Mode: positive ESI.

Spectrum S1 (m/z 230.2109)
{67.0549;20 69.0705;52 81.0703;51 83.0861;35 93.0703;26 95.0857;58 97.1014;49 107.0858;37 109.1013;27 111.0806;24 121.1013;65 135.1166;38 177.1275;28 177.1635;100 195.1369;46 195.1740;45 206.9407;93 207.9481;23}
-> Likely formula C13H24O2 ([M+NH4]+, ion C13H28NO2+). (p = 0.93). Elutes at 504 s.
Fragment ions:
- 67.0549 = C5H7+
- 69.0705 = C5H9+
- 81.0703 = C6H9+
- 83.0861 = C6H11+
- 93.0703 = C7H9+
- 95.0857 = C7H11+
- 97.1014 = C7H13+
- 107.0858 = C8H11+
- 109.1013 = C8H13+
- 111.0806 = C7H11O+
- 121.1013 = C9H13+
- 135.1166 = C10H15+
- 177.1635 = C13H21+
- 195.1740 = C13H23O+

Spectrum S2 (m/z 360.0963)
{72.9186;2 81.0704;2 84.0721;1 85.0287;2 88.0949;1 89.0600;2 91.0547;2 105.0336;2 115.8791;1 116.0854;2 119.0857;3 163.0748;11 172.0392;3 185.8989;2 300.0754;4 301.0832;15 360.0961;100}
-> Composition C20H14N3O4+; not identified further. This ion alone may not settle the call. (p = 0.94). Elutes at 518 s.
Fragment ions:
- 85.0287 = C4H5O2+
- 91.0547 = C7H7+
- 105.0336 = C7H5O+
- 172.0392 = C10H6NO2+
- 300.0754 = C18H10N3O2+
- 301.0832 = C18H11N3O2+•
- 360.0961 = C20H14N3O4+ (precursor)

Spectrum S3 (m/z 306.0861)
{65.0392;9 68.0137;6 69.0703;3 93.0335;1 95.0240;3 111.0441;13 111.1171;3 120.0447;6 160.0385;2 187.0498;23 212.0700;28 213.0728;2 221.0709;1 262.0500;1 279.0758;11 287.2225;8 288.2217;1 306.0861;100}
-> Likely formula C17H11N3O3 ([M+H]+, ion C17H12N3O3+). (p = 0.93). Elutes at 528 s.
Fragment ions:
- 65.0392 = C5H5+
- 68.0137 = C3H2NO+
- 93.0335 = C6H5O+
- 95.0240 = C4H3N2O+
- 120.0447 = C7H6NO+
- 160.0385 = C9H6NO2+
- 187.0498 = C10H7N2O2+
- 212.0700 = C13H10NO2+
- 221.0709 = C14H9N2O+
- 279.0758 = C16H11N2O3+
- 306.0861 = C17H12N3O3+ (precursor)

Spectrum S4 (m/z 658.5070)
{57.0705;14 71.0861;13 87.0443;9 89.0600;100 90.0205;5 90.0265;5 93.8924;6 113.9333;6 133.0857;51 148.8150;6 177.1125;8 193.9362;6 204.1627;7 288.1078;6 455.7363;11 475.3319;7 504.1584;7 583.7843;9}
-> Likely formula C33H68O11 ([M+NH4]+, ion C33H72NO11+). Class: Organooxygen compounds. (p = 0.95). Elutes at 607 s.
Fragment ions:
- 57.0705 = C4H9+
- 71.0861 = C5H11+
- 87.0443 = C4H7O2+
- 89.0600 = C4H9O2+
- 133.0857 = C6H13O3+
- 177.1125 = C8H17O4+
Structure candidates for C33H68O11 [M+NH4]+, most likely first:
- C13-Alcohol-10-ethoxylate, CCCCCCCCCCCCCOCCOCCOCCOCCOCCOCCOCCOCCOCCOCCO 0.52
- CC(C)CCCCCCCCCCOCCOCCOCCOCCOCCOCCOCCOCCOCCOCCO 0.05
- not listed 0.43

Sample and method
Organisms in the study include: Bacteria, Fungi
Instrument: Q Exactive Plus
Run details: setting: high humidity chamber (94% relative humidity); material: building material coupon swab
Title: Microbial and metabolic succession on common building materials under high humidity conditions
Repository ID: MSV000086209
